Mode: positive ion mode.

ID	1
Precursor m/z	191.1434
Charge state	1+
91.0542, 73 [C7H7+ (C6H12O lost)]
93.0700, 97 [C7H9+ (C6H10O lost)]
95.0856, 53 [C7H11+ (C6H8O lost)]
105.0701, 272 [C8H9+ (C5H10O lost)]
107.0857, 130 [C8H11+ (C5H8O lost)]
119.0858, 120 [C9H11+ (C4H8O lost)]
121.1014, 54 [C9H13+ (C4H6O lost)]
131.0859, 366 [C10H11+ (C3H8O lost)]
133.0652, 59 [C9H9O+ (C4H10 lost)]
133.1015, 999 [C10H13+ (C3H6O lost)]
134.1049, 120
135.0807, 159 [C9H11O+ (C4H8 lost)]
145.1014, 167 [C11H13+ (C2H6O lost)]
147.0807, 63 [C10H11O+ (C3H8 lost)]
147.1172, 232 [C11H15+ (C2H4O lost)]
149.0600, 62
149.0963, 96 [C10H13O+ (C3H6 lost)]
149.1327, 63 [C11H17+ (C2H2O lost)]
173.0962, 59
173.1328, 314 [C13H17+ (H2O lost)]
175.1121, 67 [C12H15O+ (CH4 lost)]
191.1435, 113 [C13H19O+ (precursor)]
The ion is C13H19O+. Observed at 2.5 min.

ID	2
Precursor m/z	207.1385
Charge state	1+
71.0495, 165 [C4H7O+ (C9H12O lost)]
85.0649, 60 [C5H9O+ (C8H10O lost)]
93.0700, 101 [C7H9+ (C6H10O2 lost)]
95.0856, 55 [C7H11+ (C6H8O2 lost)]
99.0442, 99 [C5H7O2+ (C8H12 lost)]
99.0806, 93 [C6H11O+ (C7H8O lost)]
105.0701, 123 [C8H9+ (C5H10O2 lost)]
107.0857, 196 [C8H11+ (C5H8O2 lost)]
109.0650, 75 [C7H9O+ (C6H10O lost)]
119.0858, 227 [C9H11+ (C4H8O2 lost)]
121.1014, 107 [C9H13+ (C4H6O2 lost)]
123.0807, 149 [C8H11O+ (C5H8O lost)]
131.0859, 132 [C10H11+ (C3H8O2 lost)]
133.1015, 175 [C10H13+ (C3H6O2 lost)]
147.1172, 65 [C11H15+ (C2H4O2 lost)]
149.0963, 999 [C10H13O+ (C3H6O lost)]
149.1328, 62 [C11H17+ (C2H2O2 lost)]
150.0995, 107
151.1120, 170 [C10H15O+ (C3H4O lost)]
173.1328, 106
189.1277, 64 [C13H17O+ (H2O lost)]
207.1384, 460 [C13H19O2+ (precursor)]
The ion is C13H19O2+. Observed at 2.5 min.

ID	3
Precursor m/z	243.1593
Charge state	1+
71.0495, 142 [C4H7O+ (C9H16O3 lost)]
83.0493, 167 [C5H7O+ (C8H16O3 lost)]
93.0700, 143 [C7H9+ (C6H14O4 lost)]
95.0492, 249 [C6H7O+ (C7H16O3 lost)]
97.0649, 141 [C6H9O+ (C7H14O3 lost)]
99.0442, 560 [C5H7O2+ (C8H16O2 lost)]
101.0599, 374 [C5H9O2+ (C8H14O2 lost)]
107.0857, 293 [C8H11+ (C5H12O4 lost)]
109.0650, 224 [C7H9O+ (C6H14O3 lost)]
109.1014, 135 [C8H13+ (C5H10O4 lost)]
119.0858, 194 [C9H11+ (C4H12O4 lost)]
121.1015, 212 [C9H13+ (C4H10O4 lost)]
123.0807, 329 [C8H11O+ (C5H12O3 lost)]
125.0964, 339 [C8H13O+ (C5H10O3 lost)]
127.0757, 156 [C7H11O2+ (C6H12O2 lost)]
143.1070, 393 [C8H15O2+ (C5H8O2 lost)]
149.0963, 990 [C10H13O+ (C3H10O3 lost)]
161.1327, 151 [C12H17+ (CH6O4 lost)]
167.1069, 206 [C10H15O2+ (C3H8O2 lost)]
189.1279, 140 [C13H17O+ (3 H2O lost)]
207.1384, 999 [C13H19O2+ (2 H2O lost)]
208.1417, 139
The ion is C13H23O4+. Observed at 2.4 min.

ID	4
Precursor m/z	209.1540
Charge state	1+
71.0495, 144 [C4H7O+ (C9H14O lost)]
81.0701, 150 [C6H9+ (C7H12O2 lost)]
93.0699, 177 [C7H9+ (C6H12O2 lost)]
99.0441, 236 [C5H7O2+ (C8H14 lost)]
105.0700, 221 [C8H9+ (C5H12O2 lost)]
107.0857, 346 [C8H11+ (C5H10O2 lost)]
109.0649, 194 [C7H9O+ (C6H12O lost)]
109.1013, 167 [C8H13+ (C5H8O2 lost)]
121.1014, 234 [C9H13+ (C4H8O2 lost)]
123.0807, 328 [C8H11O+ (C5H10O lost)]
124.0760, 594
133.1015, 999 [C10H13+ (C3H8O2 lost)]
135.0808, 272 [C9H11O+ (C4H10O lost)]
137.0965, 692 [C9H13O+ (C4H8O lost)]
145.1014, 132 [C11H13+ (C2H8O2 lost)]
149.0599, 195
149.0961, 135 [C10H13O+ (C3H8O lost)]
149.1327, 168 [C11H17+ (C2H4O2 lost)]
151.1120, 281 [C10H15O+ (C3H6O lost)]
163.1119, 154 [C11H15O+ (C2H6O lost)]
164.1073, 148
192.1023, 209
The ion is C13H21O2+. Observed at 2.9 min.

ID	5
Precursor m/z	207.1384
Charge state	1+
69.0338, 36
71.0494, 32
73.0651, 46 [C4H9O+ (C9H10O lost)]
83.0493, 59 [C5H7O+ (C8H12O lost)]
93.0700, 40 [C7H9+ (C6H10O2 lost)]
99.0441, 68 [C5H7O2+ (C8H12 lost)]
99.0805, 48 [C6H11O+ (C7H8O lost)]
105.0700, 42 [C8H9+ (C5H10O2 lost)]
107.0857, 50 [C8H11+ (C5H8O2 lost)]
109.0650, 48 [C7H9O+ (C6H10O lost)]
119.0858, 38
121.1015, 55 [C9H13+ (C4H6O2 lost)]
123.0807, 70 [C8H11O+ (C5H8O lost)]
131.0859, 90 [C10H11+ (C3H8O2 lost)]
133.1015, 54 [C10H13+ (C3H6O2 lost)]
147.1171, 64 [C11H15+ (C2H4O2 lost)]
149.0963, 999 [C10H13O+ (C3H6O lost)]
150.0996, 113
151.1119, 54 [C10H15O+ (C3H4O lost)]
165.1275, 34
189.1278, 46 [C13H17O+ (H2O lost)]
207.1383, 103 [C13H19O2+ (precursor)]
The ion is C13H19O2+. Observed at 2.7 min.

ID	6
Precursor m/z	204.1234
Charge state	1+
79.0544, 88 [C6H7+ (C3H11NO4 lost)]
81.0700, 214 [C6H9+ (C3H9NO4 lost)]
95.0855, 230 [C7H11+ (C2H7NO4 lost)]
101.0234, 30
105.0700, 90 [C8H9+ (CH9NO4 lost)]
123.0806, 999 [C8H11O+ (CH7NO3 lost)]
124.0840, 97
141.0913, 365 [C8H13O2+ (CH5NO2 lost)]
142.0945, 32
151.0755, 316 [C9H11O2+ (2 H2O + NH3 lost)]
152.0788, 34
169.0860, 345 [C9H13O3+ (H2O + NH3 lost)]
170.0893, 39
187.0968, 665 [C9H15O4+ (NH3 lost)]
188.1002, 71
The ion is C9H18NO4+. Observed at 2.4 min.

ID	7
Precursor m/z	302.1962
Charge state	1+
95.0856, 46 [C7H11+]
97.0649, 111 [C6H9O+]
99.0441, 95 [C5H7O2+]
101.0598, 59 [C5H9O2+]
121.1014, 69 [C9H13+ (C6H15NO5 lost)]
123.0806, 70 [C8H11O+ (C7H17NO4 lost)]
139.1121, 49 [C9H15O+ (C6H13NO4 lost)]
149.0963, 63 [C10H13O+ (C5H15NO4 lost)]
167.1068, 107 [C10H15O2+ (C5H13NO3 lost)]
180.1022, 88
189.1277, 56 [C13H17O+ (C2H11NO4 lost)]
191.1070, 93 [C12H15O2+ (C3H13NO3 lost)]
207.1382, 47 [C13H19O2+ (C2H9NO3 lost)]
209.1175, 782 [C12H17O3+ (C3H11NO2 lost)]
210.1208, 100
231.1380, 71 [C15H19O2+ (H9NO3 lost)]
249.1485, 250 [C15H21O3+ (2 H2O + NH3 lost)]
250.1520, 49
251.1642, 74
267.1591, 999 [C15H23O4+ (H2O + NH3 lost)]
268.1624, 191
285.1232, 71
C15H28NO5+; most likely C15H24O5 as [M+NH4]+. No structure assigned. Observed at 3.0 min.

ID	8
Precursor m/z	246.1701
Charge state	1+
55.0547, 271 [C4H7+ (C8H17NO4 lost)]
57.0340, 174 [C3H5O+ (C9H19NO3 lost)]
67.0546, 155 [C5H7+ (C7H17NO4 lost)]
69.0338, 90 [C4H5O+ (C8H19NO3 lost)]
79.0544, 105 [C6H7+ (C6H17NO4 lost)]
81.0701, 98 [C6H9+ (C6H15NO4 lost)]
83.0857, 269 [C6H11+ (C6H13NO4 lost)]
97.1013, 906 [C7H13+ (C5H11NO4 lost)]
98.1046, 162
107.0856, 250 [C8H11+ (C4H13NO4 lost)]
125.0964, 999 [C8H13O+ (C4H11NO3 lost)]
126.0997, 222
135.0808, 100 [C9H11O+ (C3H13NO3 lost)]
167.1068, 523 [C10H15O2+ (C2H9NO2 lost)]
171.1017, 322 [C9H15O3+ (C3H9NO lost)]
172.1050, 87
189.1126, 589 [C9H17O4+ (C3H7N lost)]
190.1159, 146
195.1021, 230
213.1125, 171
227.1279, 316
228.1313, 128
C12H24NO4+; most likely C12H20O4 as [M+NH4]+. No structure assigned. Observed at 2.9 min.
Ranked candidates for C12H20O4 [M+NH4]+: 2-methyl-1,4-dioxacyclotridecane-5,13-dione, CC1COC(=O)CCCCCCCC(=O)O1 (0.20); 1,5-dioxacyclotetradecane-6,14-dione, O=C1CCCCCCCC(=O)OCCCO1 (0.10); none of these (0.70)

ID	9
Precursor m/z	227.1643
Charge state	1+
71.0495, 461 [C4H7O+ (C9H16O2 lost)]
83.0493, 302 [C5H7O+ (C8H16O2 lost)]
85.0649, 519 [C5H9O+ (C8H14O2 lost)]
93.0699, 355 [C7H9+ (C6H14O3 lost)]
99.0441, 999 [C5H7O2+ (C8H16O lost)]
99.0805, 281
107.0856, 278 [C8H11+ (C5H12O3 lost)]
109.1013, 328 [C8H13+ (C5H10O3 lost)]
121.1014, 283 [C9H13+ (C4H10O3 lost)]
123.0806, 947 [C8H11O+ (C5H12O2 lost)]
127.0756, 510 [C7H11O2+ (C6H12O lost)]
131.0859, 355 [C10H11+ (C3H12O3 lost)]
133.1015, 645 [C10H13+ (C3H10O3 lost)]
135.0808, 217
149.0963, 357 [C10H13O+ (C3H10O2 lost)]
149.1327, 223 [C11H17+ (C2H6O3 lost)]
151.1119, 650 [C10H15O+ (C3H8O2 lost)]
153.0912, 355 [C9H13O2+ (C4H10O lost)]
173.1328, 364 [C13H17+ (3 H2O lost)]
191.1070, 235
191.1434, 360 [C13H19O+ (2 H2O lost)]
209.1539, 766 [C13H21O2+ (H2O lost)]
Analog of 7-methylidene-10-oxo-4-propan-2-ylundec-5-enoic acid (C=C(C=CC(CCC(=O)O)C(C)C)CCC(C)=O); mass difference -26.0157, -C2H2. Formula C13H22O3, [M+H]+. The formula is firmer than the structure. Observed at 2.5 min.

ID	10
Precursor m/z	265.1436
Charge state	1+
93.0700, 82 [C7H9+ (C8H12O4 lost)]
95.0492, 148 [C6H7O+ (C9H14O3 lost)]
105.0700, 158 [C8H9+ (C7H12O4 lost)]
111.0442, 412 [C6H7O2+ (C9H14O2 lost)]
119.0858, 160 [C9H11+ (C6H10O4 lost)]
131.0859, 125 [C10H11+ (C5H10O4 lost)]
133.0652, 111 [C9H9O+ (C6H12O3 lost)]
145.1015, 149 [C11H13+ (C4H8O4 lost)]
147.0808, 240 [C10H11O+ (C5H10O3 lost)]
155.1069, 76 [C9H15O2+ (C6H6O2 lost)]
159.0806, 173 [C11H11O+ (C4H10O3 lost)]
159.1169, 202 [C12H15+ (C3H6O4 lost)]
175.0757, 350 [C11H11O2+ (C4H10O2 lost)]
187.1122, 147 [C13H15O+ (C2H6O3 lost)]
189.0915, 138 [C12H13O2+ (C3H8O2 lost)]
193.0866, 513 [C11H13O3+ (C4H8O lost)]
199.1123, 94 [C14H15O+ (CH6O3 lost)]
201.1279, 75 [C14H17O+ (CH2O2 + H2O lost)]
211.1122, 101 [C15H15O+ (3 H2O lost)]
229.1224, 101 [C15H17O2+ (2 H2O lost)]
247.1330, 137 [C15H19O3+ (H2O lost)]
265.1435, 999 [C15H21O4+ (precursor)]
The ion is C15H21O4+. Observed at 2.5 min.

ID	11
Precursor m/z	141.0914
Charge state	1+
55.0184, 31
56.9427, 75
67.0546, 89 [C5H7+ (C3H6O2 lost)]
71.0495, 55 [C4H7O+ (C4H6O lost)]
72.9374, 159
79.0544, 300 [C6H7+ (C2H6O2 lost)]
81.0701, 659 [C6H9+ (C2H4O2 lost)]
82.0734, 50
85.0649, 48 [C5H9O+ (C3H4O lost)]
90.9477, 76
95.0856, 999 [C7H11+ (CH2O2 lost)]
96.0889, 70
97.0649, 68 [C6H9O+ (C2H4O lost)]
99.0805, 33
105.0700, 162 [C8H9+ (2 H2O lost)]
107.0857, 40
113.9639, 510
120.0239, 49
123.0807, 466 [C8H11O+ (H2O lost)]
124.0841, 47
131.9746, 83
141.0914, 155 [C8H13O2+ (precursor)]
The ion is C8H13O2+. Observed at 2.4 min.

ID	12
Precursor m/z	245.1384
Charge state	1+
55.0547, 203 [C4H7+ (C8H14O5 lost)]
57.0340, 138 [C3H5O+ (C9H16O4 lost)]
67.0546, 146 [C5H7+ (C7H14O5 lost)]
69.0338, 68 [C4H5O+ (C8H16O4 lost)]
79.0544, 85 [C6H7+ (C6H14O5 lost)]
81.0700, 112 [C6H9+ (C6H12O5 lost)]
83.0856, 220 [C6H11+ (C6H10O5 lost)]
97.1012, 866 [C7H13+ (C5H8O5 lost)]
107.0856, 274 [C8H11+ (C4H10O5 lost)]
109.1013, 80 [C8H13+ (C4H8O5 lost)]
125.0964, 999 [C8H13O+ (C4H8O4 lost)]
126.0997, 99
135.0807, 97 [C9H11O+ (C3H10O4 lost)]
143.1069, 73 [C8H15O2+ (C4H6O3 lost)]
153.0911, 82 [C9H13O2+ (C3H8O3 lost)]
171.1016, 383 [C9H15O3+ (C3H6O2 lost)]
189.1125, 628 [C9H17O4+ (C3H4O lost)]
190.1158, 71
193.1228, 149
211.1331, 218
227.1278, 303 [C12H19O4+ (H2O lost)]
245.1384, 670 [C12H21O5+ (precursor)]
The ion is C12H21O5+. Observed at 2.8 min.

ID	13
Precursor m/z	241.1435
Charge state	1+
71.0495, 216 [C4H7O+ (C9H14O3 lost)]
95.0492, 129 [C6H7O+ (C7H14O3 lost)]
97.0649, 90 [C6H9O+ (C7H12O3 lost)]
99.0442, 999 [C5H7O2+ (C8H14O2 lost)]
99.0805, 120 [C6H11O+ (C7H10O3 lost)]
101.0598, 126 [C5H9O2+ (C8H12O2 lost)]
107.0857, 136 [C8H11+ (C5H10O4 lost)]
109.0650, 158 [C7H9O+ (C6H12O3 lost)]
119.0858, 97 [C9H11+ (C4H10O4 lost)]
121.1015, 86 [C9H13+ (C4H8O4 lost)]
123.0807, 168 [C8H11O+ (C5H10O3 lost)]
125.0964, 152 [C8H13O+ (C5H8O3 lost)]
127.0757, 132 [C7H11O2+ (C6H10O2 lost)]
135.0808, 133 [C9H11O+ (C4H10O3 lost)]
137.0966, 90 [C9H13O+ (C4H8O3 lost)]
143.1070, 120 [C8H15O2+ (C5H6O2 lost)]
149.0963, 305 [C10H13O+ (C3H8O3 lost)]
163.1118, 109 [C11H15O+ (C2H6O3 lost)]
205.1228, 159 [C13H17O2+ (2 H2O lost)]
207.1384, 328
223.1330, 206 [C13H19O3+ (H2O lost)]
241.1431, 109 [C13H21O4+ (precursor)]
The ion is C13H21O4+. Observed at 2.4 min.

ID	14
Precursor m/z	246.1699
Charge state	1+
71.0494, 45 [C4H7O+ (C8H17NO3 lost)]
81.0700, 51 [C6H9+ (C6H15NO4 lost)]
95.0856, 206 [C7H11+ (C5H13NO4 lost)]
107.0857, 44 [C8H11+ (C4H13NO4 lost)]
121.0651, 42 [C8H9O+ (C4H15NO3 lost)]
123.0807, 110 [C8H11O+ (C4H13NO3 lost)]
124.0873, 87
125.0600, 222 [C7H9O2+ (C5H15NO2 lost)]
125.0963, 45 [C8H13O+ (C4H11NO3 lost)]
133.1015, 49 [C10H13+ (C2H11NO4 lost)]
141.0913, 46 [C8H13O2+ (C4H11NO2 lost)]
147.1171, 57 [C11H15+ (CH9NO4 lost)]
149.0963, 49 [C10H13O+ (C2H11NO3 lost)]
165.1276, 138 [C11H17O+ (CH7NO3 lost)]
167.1068, 39
175.1120, 72 [C12H15O+ (H9NO3 lost)]
183.1384, 67 [C11H19O2+ (CH5NO2 lost)]
193.1228, 522 [C12H17O2+ (2 H2O + NH3 lost)]
194.1262, 67
211.1332, 999 [C12H19O3+ (H2O + NH3 lost)]
212.1365, 150
231.1227, 70
C12H24NO4+; most likely C12H20O4 as [M+NH4]+. No structure assigned. Observed at 2.7 min.

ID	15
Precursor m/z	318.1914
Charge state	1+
71.0494, 81 [C4H7O+]
83.0493, 92 [C5H7O+]
85.0649, 109 [C5H9O+]
93.0699, 124 [C7H9+]
99.0441, 383 [C5H7O2+]
101.0598, 324 [C5H9O2+]
107.0856, 84 [C8H11+]
109.0650, 126 [C7H9O+]
121.1014, 228 [C9H13+ (C6H15NO6 lost)]
123.0806, 91 [C8H11O+ (C7H17NO5 lost)]
125.0964, 75 [C8H13O+ (C7H15NO5 lost)]
137.0965, 76 [C9H13O+ (C6H15NO5 lost)]
153.0911, 94 [C9H13O2+ (C6H15NO4 lost)]
165.0911, 82 [C10H13O2+ (C5H15NO4 lost)]
167.1066, 81 [C10H15O2+ (C5H13NO4 lost)]
183.1020, 235 [C10H15O3+ (C5H13NO3 lost)]
219.1380, 81 [C14H19O2+ (CH9NO4 lost)]
225.1120, 126 [C12H17O4+ (C3H11NO2 lost)]
247.1327, 207 [C15H19O3+ (H9NO3 lost)]
265.1434, 999 [C15H21O4+ (2 H2O + NH3 lost)]
266.1469, 177
283.1541, 269 [C15H23O5+ (H2O + NH3 lost)]
C15H28NO6+; most likely C15H24O6 as [M+NH4]+. No structure assigned. Observed at 2.8 min.

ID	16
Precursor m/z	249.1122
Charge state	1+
59.0496, 187 [C3H7O+ (C11H10O3 lost)]
81.0700, 116 [C6H9+ (C8H8O4 lost)]
93.0699, 230 [C7H9+ (C7H8O4 lost)]
99.0441, 158 [C5H7O2+ (C9H10O2 lost)]
105.0700, 122 [C8H9+ (C6H8O4 lost)]
107.0857, 139 [C8H11+ (C6H6O4 lost)]
109.0649, 236 [C7H9O+ (C7H8O3 lost)]
123.0806, 142 [C8H11O+ (C6H6O3 lost)]
131.0859, 172 [C10H11+ (C4H6O4 lost)]
133.1015, 220 [C10H13+ (C4H4O4 lost)]
135.0808, 115 [C9H11O+ (C5H6O3 lost)]
145.1016, 151 [C11H13+ (C3H4O4 lost)]
151.1118, 114 [C10H15O+ (C4H2O3 lost)]
159.0805, 217 [C11H11O+ (C3H6O3 lost)]
173.0964, 147 [C12H13O+ (C2H4O3 lost)]
175.1120, 106 [C12H15O+ (C2H2O3 lost)]
187.0757, 156 [C12H11O2+ (C2H6O2 lost)]
189.0912, 115 [C12H13O2+ (C2H4O2 lost)]
189.1282, 108
191.1070, 173 [C12H15O2+ (C2H2O2 lost)]
231.1379, 144
249.1121, 999 [C14H17O4+ (precursor)]
The ion is C14H17O4+. Observed at 2.8 min.

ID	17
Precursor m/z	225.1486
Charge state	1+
71.0494, 154 [C4H7O+ (C9H14O2 lost)]
93.0699, 56 [C7H9+ (C6H12O3 lost)]
95.0856, 49 [C7H11+ (C6H10O3 lost)]
97.0649, 45 [C6H9O+ (C7H12O2 lost)]
99.0441, 250 [C5H7O2+ (C8H14O lost)]
99.0805, 47 [C6H11O+ (C7H10O2 lost)]
107.0856, 58 [C8H11+ (C5H10O3 lost)]
109.0650, 47 [C7H9O+ (C6H12O2 lost)]
109.1013, 70 [C8H13+ (C5H8O3 lost)]
119.0858, 58 [C9H11+ (C4H10O3 lost)]
121.1014, 48 [C9H13+ (C4H8O3 lost)]
123.0806, 56 [C8H11O+ (C5H10O2 lost)]
127.0756, 54 [C7H11O2+ (C6H10O lost)]
137.0965, 270 [C9H13O+ (C4H8O2 lost)]
147.1171, 62 [C11H15+ (C2H6O3 lost)]
149.0963, 188 [C10H13O+ (C3H8O2 lost)]
165.1275, 87 [C11H17O+ (C2H4O2 lost)]
167.1067, 50 [C10H15O2+ (C3H6O lost)]
189.1277, 122 [C13H17O+ (2 H2O lost)]
207.1383, 999 [C13H19O2+ (H2O lost)]
208.1416, 157
225.1485, 58 [C13H21O3+ (precursor)]
The ion is C13H21O3+. Observed at 3.0 min.

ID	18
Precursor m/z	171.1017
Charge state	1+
55.0184, 82 [C3H3O+ (C6H12O2 lost)]
55.0547, 966 [C4H7+ (C5H8O3 lost)]
56.0581, 46
59.0496, 24
67.0546, 155 [C5H7+ (C4H8O3 lost)]
69.0338, 91 [C4H5O+ (C5H10O2 lost)]
69.0702, 159 [C5H9+ (C4H6O3 lost)]
79.0544, 190 [C6H7+ (C3H8O3 lost)]
81.0700, 185 [C6H9+ (C3H6O3 lost)]
83.0493, 62 [C5H7O+ (C4H8O2 lost)]
83.0857, 582 [C6H11+ (C3H4O3 lost)]
84.0890, 39
93.0699, 57 [C7H9+ (C2H6O3 lost)]
97.1012, 999 [C7H13+ (C2H2O3 lost)]
98.1046, 82
100.1121, 38
101.0962, 29
107.0856, 235 [C8H11+ (CH2O2 + H2O lost)]
111.0806, 29
125.0964, 283 [C8H13O+ (CH2O2 lost)]
126.0997, 27
135.0807, 30
The ion is C9H15O3+. Likely class: Lactones. Observed at 3.0 min.

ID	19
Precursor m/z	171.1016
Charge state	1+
55.0547, 45 [C4H7+ (C5H8O3 lost)]
67.0546, 39
69.0338, 40
71.0494, 301 [C4H7O+ (C5H8O2 lost)]
81.0700, 102 [C6H9+ (C3H6O3 lost)]
83.0493, 36
83.0856, 61 [C6H11+ (C3H4O3 lost)]
85.0649, 92 [C5H9O+ (C4H6O2 lost)]
93.0699, 37
97.1012, 135 [C7H13+ (C2H2O3 lost)]
100.1121, 67
107.0856, 429 [C8H11+ (CH2O2 + H2O lost)]
108.0889, 39
109.1013, 47 [C8H13+ (CH2O3 lost)]
111.0442, 87 [C6H7O2+ (C3H8O lost)]
111.0805, 34
125.0963, 574 [C8H13O+ (CH2O2 lost)]
126.0997, 54
143.1069, 999 [C8H15O2+ (CO lost)]
144.1102, 91
153.0911, 264 [C9H13O2+ (H2O lost)]
171.1016, 120 [C9H15O3+ (precursor)]
The ion is C9H15O3+. Observed at 2.6 min.

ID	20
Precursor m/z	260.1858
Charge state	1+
59.0496, 135 [C3H7O+]
81.0336, 138 [C5H5O+ (C8H21NO3 lost)]
85.0285, 230 [C4H5O2+ (C9H21NO2 lost)]
93.0699, 123 [C7H9+ (C6H17NO4 lost)]
95.0491, 183 [C6H7O+ (C7H19NO3 lost)]
99.0441, 229 [C5H7O2+ (C8H19NO2 lost)]
107.0856, 182 [C8H11+ (C5H15NO4 lost)]
121.1014, 137 [C9H13+ (C4H13NO4 lost)]
123.0806, 140 [C8H11O+ (C5H15NO3 lost)]
125.0600, 139 [C7H9O2+ (C6H17NO2 lost)]
125.0964, 211 [C8H13O+ (C5H13NO3 lost)]
133.1014, 141 [C10H13+ (C3H13NO4 lost)]
147.1171, 132 [C11H15+ (C2H11NO4 lost)]
149.0962, 984 [C10H13O+ (C3H13NO3 lost)]
167.1068, 999 [C10H15O2+ (C3H11NO2 lost)]
179.1069, 156 [C11H15O2+ (C2H11NO2 lost)]
189.1278, 209 [C13H17O+ (H9NO3 lost)]
207.1019, 131
207.1382, 829 [C13H19O2+ (2 H2O + NH3 lost)]
208.1417, 129
225.1121, 176
225.1486, 475 [C13H21O3+ (H2O + NH3 lost)]
The ion is C13H26NO4+. Observed at 2.7 min.

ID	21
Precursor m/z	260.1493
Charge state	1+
99.0442, 368 [C5H7O2+ (C7H15NO3 lost)]
107.0856, 311 [C8H11+ (C4H11NO5 lost)]
109.0650, 312 [C7H9O+ (C5H13NO4 lost)]
111.0806, 248 [C7H11O+ (C5H11NO4 lost)]
119.0858, 336 [C9H11+ (C3H11NO5 lost)]
125.0964, 483 [C8H13O+ (C4H9NO4 lost)]
127.0756, 380 [C7H11O2+ (C5H11NO3 lost)]
133.1015, 268 [C10H13+ (C2H9NO5 lost)]
143.1069, 426 [C8H15O2+ (C4H7NO3 lost)]
149.0962, 255 [C10H13O+ (C2H9NO4 lost)]
161.0962, 437 [C11H13O+ (CH9NO4 lost)]
165.0911, 350 [C10H13O2+ (C2H9NO3 lost)]
167.1068, 580 [C10H15O2+ (C2H7NO3 lost)]
179.1069, 519 [C11H15O2+ (CH7NO3 lost)]
183.1019, 296 [C10H15O3+ (C2H7NO2 lost)]
189.0913, 621 [C12H13O2+ (H9NO3 lost)]
207.1019, 867 [C12H15O3+ (2 H2O + NH3 lost)]
207.1383, 418
225.1122, 911 [C12H17O4+ (H2O + NH3 lost)]
225.1484, 277
227.1278, 311
243.1228, 999 [C12H19O5+ (NH3 lost)]
The ion is C12H22NO5+. Observed at 2.6 min.

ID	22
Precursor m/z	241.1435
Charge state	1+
71.0494, 348 [C4H7O+ (C9H14O3 lost)]
93.0699, 240 [C7H9+ (C6H12O4 lost)]
95.0492, 446 [C6H7O+ (C7H14O3 lost)]
95.0856, 264 [C7H11+ (C6H10O4 lost)]
97.0649, 318 [C6H9O+ (C7H12O3 lost)]
99.0441, 999 [C5H7O2+ (C8H14O2 lost)]
101.0598, 309 [C5H9O2+ (C8H12O2 lost)]
107.0857, 373 [C8H11+ (C5H10O4 lost)]
109.0649, 311 [C7H9O+ (C6H12O3 lost)]
119.0858, 260 [C9H11+ (C4H10O4 lost)]
123.0806, 557 [C8H11O+ (C5H10O3 lost)]
125.0964, 250 [C8H13O+ (C5H8O3 lost)]
135.0808, 340 [C9H11O+ (C4H10O3 lost)]
141.0914, 274 [C8H13O2+ (C5H8O2 lost)]
149.0963, 304 [C10H13O+ (C3H8O3 lost)]
161.0961, 380 [C11H13O+ (C2H8O3 lost)]
163.1118, 315 [C11H15O+ (C2H6O3 lost)]
165.0912, 274 [C10H13O2+ (C3H8O2 lost)]
179.1069, 504 [C11H15O2+ (C2H6O2 lost)]
207.1018, 240 [C12H15O3+ (CH6O lost)]
207.1383, 278
223.1330, 275 [C13H19O3+ (H2O lost)]
Tentative composition C13H21O4+. Observed at 2.6 min.

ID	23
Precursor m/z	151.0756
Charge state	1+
67.0546, 65 [C5H7+ (C4H4O2 lost)]
79.0544, 102 [C6H7+ (C3H4O2 lost)]
81.0701, 62 [C6H9+ (C3H2O2 lost)]
89.0598, 26
91.0543, 26
93.0700, 97 [C7H9+ (C2H2O2 lost)]
95.0492, 52 [C6H7O+ (C3H4O lost)]
95.0856, 176 [C7H11+ (C2O2 lost)]
100.0245, 42
105.0701, 172 [C8H9+ (CH2O2 lost)]
107.0857, 55 [C8H11+ (CO2 lost)]
109.0650, 34
110.0089, 28
111.0807, 32
123.0807, 999 [C8H11O+ (CO lost)]
124.0841, 92
125.0964, 39
128.0196, 79
133.0652, 28
135.0808, 49
151.0756, 88 [C9H11O2+ (precursor)]
The ion is C9H11O2+. Observed at 2.4 min.

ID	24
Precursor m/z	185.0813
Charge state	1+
71.0495, 102 [C4H7O+ (C5H6O3 lost)]
81.0701, 107 [C6H9+ (C3H4O4 lost)]
93.0700, 58 [C7H9+ (C2H4O4 lost)]
95.0856, 86 [C7H11+ (C2H2O4 lost)]
97.0649, 54 [C6H9O+ (C3H4O3 lost)]
105.0701, 55 [C8H9+ (CH4O4 lost)]
107.0857, 386 [C8H11+ (CH2O4 lost)]
109.0650, 148 [C7H9O+ (C2H4O3 lost)]
121.1014, 252
123.0807, 83 [C8H11O+ (CH2O3 lost)]
125.0600, 405 [C7H9O2+ (C2H4O2 lost)]
125.0964, 57
139.1121, 118
141.0913, 55 [C8H13O2+ (CO2 lost)]
149.0963, 219
153.0548, 999 [C8H9O3+ (CH4O lost)]
154.0626, 244 [C8H10O3+•]
167.0704, 56 [C9H11O3+ (H2O lost)]
167.1068, 204
169.0498, 57 [C8H9O4+ (CH4 lost)]
170.0578, 81
185.0813, 358 [C9H13O4+ (precursor)]
C9H13O4+; most likely C9H12O4 as [M+H]+. No structure assigned. Observed at 2.7 min.
Ranked candidates for C9H12O4 [M+H]+: 2,4,5-trimethoxyphenol, COc1cc(OC)c(OC)cc1O (0.20); 3,4,5-Trimethoxyphenol, COc1cc(O)cc(OC)c1OC (0.08); none of these (0.72)

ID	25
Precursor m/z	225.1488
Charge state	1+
71.0494, 321 [C4H7O+ (C9H14O2 lost)]
93.0700, 264 [C7H9+ (C6H12O3 lost)]
97.0649, 317 [C6H9O+ (C7H12O2 lost)]
99.0441, 762 [C5H7O2+ (C8H14O lost)]
107.0857, 435 [C8H11+ (C5H10O3 lost)]
109.0650, 383 [C7H9O+ (C6H12O2 lost)]
109.1014, 277 [C8H13+ (C5H8O3 lost)]
111.0806, 273 [C7H11O+ (C6H10O2 lost)]
119.0858, 594 [C9H11+ (C4H10O3 lost)]
121.1014, 702 [C9H13+ (C4H8O3 lost)]
123.0807, 999 [C8H11O+ (C5H10O2 lost)]
125.0964, 384 [C8H13O+ (C5H8O2 lost)]
139.0758, 937 [C8H11O2+ (C5H10O lost)]
143.1070, 392 [C8H15O2+ (C5H6O lost)]
149.0963, 985 [C10H13O+ (C3H8O2 lost)]
161.1325, 474 [C12H17+ (CH2O2 + H2O lost)]
165.1275, 323 [C11H17O+ (C2H4O2 lost)]
167.1068, 255 [C10H15O2+ (C3H6O lost)]
179.1433, 282 [C12H19O+ (CH2O2 lost)]
189.1278, 250 [C13H17O+ (2 H2O lost)]
207.1383, 677 [C13H19O2+ (H2O lost)]
225.1488, 262 [C13H21O3+ (precursor)]
The ion is C13H21O3+. Observed at 2.5 min.

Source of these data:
Organism or sample type: Homo sapiens
Mass spectrometer: Q Exactive
Study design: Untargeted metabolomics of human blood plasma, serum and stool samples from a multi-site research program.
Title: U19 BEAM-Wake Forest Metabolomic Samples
